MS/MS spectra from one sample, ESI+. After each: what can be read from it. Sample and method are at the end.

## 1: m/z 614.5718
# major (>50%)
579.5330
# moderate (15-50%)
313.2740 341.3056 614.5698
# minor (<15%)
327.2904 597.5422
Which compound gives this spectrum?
Fragments are those of a diacylglycerol. Mass fits DG 34:0, C37H72O5, as [M+NH4]+. Elutes at 8.4 min.
Annotated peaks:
313.2740 C19H37O3+
327.2904 C20H39O3+
341.3056 C21H41O3+
579.5330 C37H71O4+
597.5422 C37H73O5+
614.5698 C37H76NO5+ precursor

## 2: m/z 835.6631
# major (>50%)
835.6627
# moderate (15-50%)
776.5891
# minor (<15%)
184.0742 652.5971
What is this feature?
Lipid SM 42:2;O2 (C47H93N2O6P, [M+Na]+); chains and positions are not fixed. Elutes at 7.8 min.
Annotated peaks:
776.5891 C44H84NNaO6P+
835.6627 C47H93N2NaO6P+ precursor

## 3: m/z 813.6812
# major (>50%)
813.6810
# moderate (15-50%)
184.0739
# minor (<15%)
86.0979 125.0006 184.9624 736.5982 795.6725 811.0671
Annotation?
Fragments are those of a sphingomyelin. Mass fits SM 42:2;O2, C47H93N2O6P, as [M+H]+. Sum composition; the individual chains are not resolved. Elutes at 7.7 min.
Annotated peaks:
125.0006 C2H6O4P+
184.0739 C5H15NO4P+
795.6725 C47H92N2O5P+
813.6810 C47H94N2O6P+ precursor

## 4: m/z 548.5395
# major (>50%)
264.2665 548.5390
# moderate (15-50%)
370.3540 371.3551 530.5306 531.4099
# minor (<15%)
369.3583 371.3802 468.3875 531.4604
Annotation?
[M+H-H2O]+ of Cer 18:1;O2/18:0, C36H71NO3 (rule-based lipid annotation). Double-bond positions are not determined. Elutes at 7.5 min.
Annotated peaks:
530.5306 C36H68NO+
548.5390 C36H70NO2+ precursor

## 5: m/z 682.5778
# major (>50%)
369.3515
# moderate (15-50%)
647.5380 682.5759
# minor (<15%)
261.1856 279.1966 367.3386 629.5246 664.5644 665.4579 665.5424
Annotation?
Ion C44H76NO4+, likely [M+NH4]+ of C44H72O4; structure open. Class: Steroids and steroid derivatives. Elutes at 8.2 min.
Annotated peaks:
261.1856 C17H25O2+
279.1966 C17H27O3+
367.3386 C27H43+
369.3515 C27H45+
647.5380 C44H71O3+
682.5759 C44H76NO4+ precursor

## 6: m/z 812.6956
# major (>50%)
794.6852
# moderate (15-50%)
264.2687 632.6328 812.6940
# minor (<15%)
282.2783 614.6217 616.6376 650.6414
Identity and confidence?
Ion C48H94NO8+, likely [M+H]+ of C48H93NO8; structure open. Elutes at 8.4 min.
Annotated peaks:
264.2687 C18H34N+
614.6217 C42H80NO+
632.6328 C42H82NO2+
650.6414 C42H84NO3+
794.6852 C48H92NO7+
812.6940 C48H94NO8+ precursor

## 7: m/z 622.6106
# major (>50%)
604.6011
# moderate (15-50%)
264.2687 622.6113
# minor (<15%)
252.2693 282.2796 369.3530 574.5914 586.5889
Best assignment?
[M+H]+ of Cer 18:1;O2/22:0, C40H79NO3 (rule-based lipid annotation). Double-bond positions are not determined. Elutes at 8.5 min.
Annotated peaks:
252.2693 C17H34N+
264.2687 C18H34N+
282.2796 C18H36NO+
586.5889 C40H76NO+
604.6011 C40H78NO2+
622.6113 C40H80NO3+ precursor

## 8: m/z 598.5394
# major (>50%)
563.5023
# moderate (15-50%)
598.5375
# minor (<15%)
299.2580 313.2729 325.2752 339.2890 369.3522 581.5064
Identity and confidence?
Ion C36H72NO5+, likely [M+NH4]+ of C36H68O5; structure open. Class: Glycerolipids. Elutes at 7.8 min.
Annotated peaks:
299.2580 C18H35O3+
313.2729 C19H37O3+
325.2752 C20H37O3+
339.2890 C21H39O3+
563.5023 C36H67O4+
598.5375 C36H72NO5+ precursor

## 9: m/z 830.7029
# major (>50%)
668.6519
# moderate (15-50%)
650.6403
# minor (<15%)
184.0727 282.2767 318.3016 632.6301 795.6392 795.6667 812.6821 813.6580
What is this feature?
Ion C48H96NO9+, likely [M+H]+ of C48H95NO9; structure open. Elutes at 8.2 min.
Annotated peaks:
184.0727 C9H12O4+•
650.6403 C46H82O+•
668.6519 C42H86NO4+
795.6667 C48H91O8+

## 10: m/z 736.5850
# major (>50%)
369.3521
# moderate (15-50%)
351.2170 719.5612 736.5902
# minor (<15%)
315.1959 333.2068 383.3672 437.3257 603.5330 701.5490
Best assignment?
Ion C47H78NO5+, likely [M+NH4]+ of C47H74O5; structure open. Elutes at 8.1 min.
Annotated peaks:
315.1959 C20H27O3+
333.2068 C20H29O4+
351.2170 C20H31O5+
369.3521 C27H45+
603.5330 C39H71O4+
701.5490 C47H73O4+
719.5612 C47H75O5+
736.5902 C47H78NO5+ precursor

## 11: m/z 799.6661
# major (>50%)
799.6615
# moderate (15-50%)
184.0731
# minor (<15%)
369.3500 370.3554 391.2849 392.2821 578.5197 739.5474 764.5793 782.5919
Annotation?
[M+H]+ of SM 41:2;O2, C46H91N2O6P (rule-based lipid annotation). Sum composition; the individual chains are not resolved. Elutes at 7.8 min.
Annotated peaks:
184.0731 C5H15NO4P+
799.6615 C46H92N2O6P+ precursor

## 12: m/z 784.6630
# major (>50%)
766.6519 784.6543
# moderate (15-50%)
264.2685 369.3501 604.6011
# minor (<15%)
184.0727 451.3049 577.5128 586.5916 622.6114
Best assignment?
Ion C46H90NO8+, likely [M+H]+ of C46H89NO8; structure open. Elutes at 8.0 min.
Annotated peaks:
184.0727 C9H12O4+•
264.2685 C18H34N+
369.3501 C27H45+
586.5916 C40H76NO+
604.6011 C40H78NO2+
622.6114 C40H80NO3+
766.6519 C46H88NO7+

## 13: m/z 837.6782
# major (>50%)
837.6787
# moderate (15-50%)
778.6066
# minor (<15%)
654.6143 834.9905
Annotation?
Lipid SM 42:1;O2 (C47H95N2O6P, [M+Na]+); chains and positions are not fixed. Elutes at 8.3 min.
Annotated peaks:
778.6066 C44H86NNaO6P+
837.6787 C47H95N2NaO6P+ precursor

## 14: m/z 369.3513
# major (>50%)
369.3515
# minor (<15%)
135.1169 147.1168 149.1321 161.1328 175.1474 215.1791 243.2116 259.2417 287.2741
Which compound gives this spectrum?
Ion formula C27H45+; adduct and structure open. Class: Steroids and steroid derivatives. May be an in-source fragment. Elutes at 7.5 min.
Annotated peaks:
135.1169 C10H15+
147.1168 C11H15+
149.1321 C11H17+
161.1328 C12H17+
175.1474 C13H19+
215.1791 C16H23+
243.2116 C18H27+
259.2417 C19H31+
287.2741 C21H35+
369.3515 C27H45+ precursor

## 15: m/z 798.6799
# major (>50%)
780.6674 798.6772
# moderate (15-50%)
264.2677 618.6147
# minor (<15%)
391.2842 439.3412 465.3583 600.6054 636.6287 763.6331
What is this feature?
Ion C47H92NO8+, likely [M+H]+ of C47H91NO8; structure open. Elutes at 8.2 min.
Annotated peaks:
264.2677 C18H34N+
391.2842 C24H39O4+
439.3412 C26H47O5+
600.6054 C41H78NO+
618.6147 C45H78+•
636.6287 C41H82NO3+
780.6674 C47H90NO7+
798.6772 C47H92NO8+ precursor

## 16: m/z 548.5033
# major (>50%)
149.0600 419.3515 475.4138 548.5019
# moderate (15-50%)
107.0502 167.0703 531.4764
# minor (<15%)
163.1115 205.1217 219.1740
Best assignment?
Ion formula C35H66NO3+; adduct and structure open. Class: Fatty Acyls. Elutes at 8.2 min.
Annotated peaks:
107.0502 C7H7O+
149.0600 C9H9O2+
163.1115 C11H15O+
167.0703 C9H11O3+
205.1217 C13H17O2+
219.1740 C15H23O+
419.3515 C27H47O3+
475.4138 C31H55O3+
531.4764 C35H63O3+
548.5019 C35H66NO3+ precursor

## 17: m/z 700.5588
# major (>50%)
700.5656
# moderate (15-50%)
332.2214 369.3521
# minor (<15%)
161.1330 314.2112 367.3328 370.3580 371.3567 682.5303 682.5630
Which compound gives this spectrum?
Not annotated. Elutes at 8.3 min.

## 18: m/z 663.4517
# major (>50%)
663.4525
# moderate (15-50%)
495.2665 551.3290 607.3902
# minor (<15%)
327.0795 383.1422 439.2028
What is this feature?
Neutral formula C42H63O4P ([M+H]+); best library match Tris(2,4-di-tert-butylphenyl)phosphate, SMILES CC(C)(C)c1ccc(OP(=O)(Oc2ccc(C(C)(C)C)cc2C(C)(C)C)Oc2ccc(C(C)(C)C)cc2C(C)(C)C)c(C(C)(C)C)c1. Elutes at 7.7 min.
Annotated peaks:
383.1422 C22H24O4P+
439.2028 C26H32O4P+
495.2665 C30H40O4P+
551.3290 C34H48O4P+
607.3902 C38H56O4P+
663.4525 C42H64O4P+ precursor

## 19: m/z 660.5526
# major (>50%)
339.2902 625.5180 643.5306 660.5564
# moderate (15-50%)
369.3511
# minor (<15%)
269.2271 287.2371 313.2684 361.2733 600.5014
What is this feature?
Fragments are those of a diacylglycerol. Mass fits DG 18:1_20:4, C41H70O5, as [M+NH4]+. Elutes at 7.7 min.
Annotated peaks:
269.2271 C20H29+
287.2371 C20H31O+
339.2902 C21H39O3+
361.2733 C23H37O3+
369.3511 C27H45+
600.5014 C38H66NO4+
625.5180 C41H69O4+
643.5306 C41H71O5+
660.5564 C41H74NO5+ precursor

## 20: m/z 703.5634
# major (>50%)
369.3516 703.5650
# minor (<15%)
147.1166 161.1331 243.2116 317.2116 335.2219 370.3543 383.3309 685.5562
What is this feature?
Ion formula C47H75O4+; adduct and structure open. Elutes at 8.1 min.
Annotated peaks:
317.2116 C20H29O3+
335.2219 C20H31O4+
369.3516 C27H45+
685.5562 C47H73O3+
703.5650 C47H75O4+ precursor

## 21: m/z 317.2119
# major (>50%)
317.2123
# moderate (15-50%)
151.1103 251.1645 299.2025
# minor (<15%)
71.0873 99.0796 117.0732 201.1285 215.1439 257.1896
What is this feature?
Ion formula C20H29O3+; adduct and structure open. Elutes at 8.1 min.
Annotated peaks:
99.0796 C6H11O+
201.1285 C14H17O+
215.1439 C15H19O+
251.1645 C15H23O3+
257.1896 C18H25O+
299.2025 C20H27O2+
317.2123 C20H29O3+ precursor
Possible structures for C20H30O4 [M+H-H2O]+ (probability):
13,14-dihydro-15-keto Prostaglandin J2, CCCCCC(=O)CCC1C(=O)C=CC1CC=CCCCC(=O)O, p=0.06
none of these, p=0.94

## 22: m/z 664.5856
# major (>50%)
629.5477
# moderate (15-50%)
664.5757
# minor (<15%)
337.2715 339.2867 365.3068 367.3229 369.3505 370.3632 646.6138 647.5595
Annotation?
Ion C41H78NO5+, likely [M+NH4]+ of C41H74O5; structure open. Elutes at 8.3 min.
Annotated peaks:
365.3068 C23H41O3+
367.3229 C23H43O3+
629.5477 C41H73O4+
647.5595 C41H75O5+

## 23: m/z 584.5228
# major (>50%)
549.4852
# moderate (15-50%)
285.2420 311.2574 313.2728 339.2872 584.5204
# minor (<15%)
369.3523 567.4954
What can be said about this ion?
DG 32:1, C35H66O5, [M+NH4]+; diacylglycerol by its class-specific fragments. Elutes at 7.5 min.
Annotated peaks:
285.2420 C17H33O3+
311.2574 C19H35O3+
313.2728 C19H37O3+
549.4852 C35H65O4+
567.4954 C35H67O5+
584.5204 C35H70NO5+ precursor

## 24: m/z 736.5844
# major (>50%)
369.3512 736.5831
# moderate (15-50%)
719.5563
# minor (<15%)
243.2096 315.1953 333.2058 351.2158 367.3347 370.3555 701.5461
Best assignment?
Ion C47H78NO5+, likely [M+NH4]+ of C47H74O5; structure open. Elutes at 7.4 min.
Annotated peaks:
315.1953 C20H27O3+
333.2058 C20H29O4+
351.2158 C20H31O5+
369.3512 C27H45+
736.5831 C47H78NO5+ precursor

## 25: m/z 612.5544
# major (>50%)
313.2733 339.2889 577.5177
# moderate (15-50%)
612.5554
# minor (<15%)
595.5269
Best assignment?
Level 3: DG 16:0_18:1 | C37H70O5 | [M+NH4]+. Elutes at 8.0 min.
Annotated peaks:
313.2733 C19H37O3+
339.2889 C21H39O3+
577.5177 C37H69O4+
595.5269 C37H71O5+
612.5554 C37H74NO5+ precursor

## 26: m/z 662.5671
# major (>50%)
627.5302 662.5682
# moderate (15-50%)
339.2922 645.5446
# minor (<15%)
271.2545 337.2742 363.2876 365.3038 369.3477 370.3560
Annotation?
Precursor ion composition C41H76NO5+; no structure assigned. Elutes at 7.9 min.
Annotated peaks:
337.2742 C21H37O3+
363.2876 C23H39O3+
365.3038 C23H41O3+
645.5446 C41H73O5+
662.5682 C41H76NO5+ precursor

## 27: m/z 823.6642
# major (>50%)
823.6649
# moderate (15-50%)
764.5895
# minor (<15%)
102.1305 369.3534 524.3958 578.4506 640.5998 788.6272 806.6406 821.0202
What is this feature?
Lipid SM 41:1;O2 (C46H93N2O6P, [M+Na]+); chains and positions are not fixed. Elutes at 8.1 min.
Annotated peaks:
764.5895 C43H84NNaO6P+
823.6649 C46H93N2NaO6P+ precursor

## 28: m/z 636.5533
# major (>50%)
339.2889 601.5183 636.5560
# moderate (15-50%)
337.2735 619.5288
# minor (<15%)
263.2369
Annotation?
diacylglycerol; DG 18:1_18:2; C39H70O5; [M+NH4]+. Elutes at 7.7 min.
Annotated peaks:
337.2735 C21H37O3+
339.2889 C21H39O3+
601.5183 C39H69O4+
619.5288 C39H71O5+
636.5560 C39H74NO5+ precursor

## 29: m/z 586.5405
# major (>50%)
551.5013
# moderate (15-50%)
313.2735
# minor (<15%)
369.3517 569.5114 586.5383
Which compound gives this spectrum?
Level 3: DG 16:0_16:0 | C35H68O5 | [M+NH4]+. Branching and the place of the chain on the backbone are not determined. Elutes at 8.0 min.
Annotated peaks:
313.2735 C19H37O3+
551.5013 C35H67O4+
586.5383 C35H72NO5+ precursor

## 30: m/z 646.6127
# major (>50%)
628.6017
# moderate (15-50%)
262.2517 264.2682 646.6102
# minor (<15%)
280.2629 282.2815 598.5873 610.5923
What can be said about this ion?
Ion C42H80NO3+, likely [M+H]+ of C42H79NO3; structure open. Elutes at 8.2 min.
Annotated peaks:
262.2517 C18H32N+
264.2682 C18H34N+
610.5923 C42H76NO+
628.6017 C42H78NO2+
646.6102 C42H80NO3+ precursor

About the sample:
Species: Rattus norvegicus
Time: 52 weeks of diet
Method: reversed phase LC-QTOF
Genotype: low capacity runner
Feeding state: Fed
Material: plasma
Treatment: ad libitum feeding
Study: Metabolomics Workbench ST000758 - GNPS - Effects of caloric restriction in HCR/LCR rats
Tags: Metabolomics Workbench, ST000758, MS analysis
Accession: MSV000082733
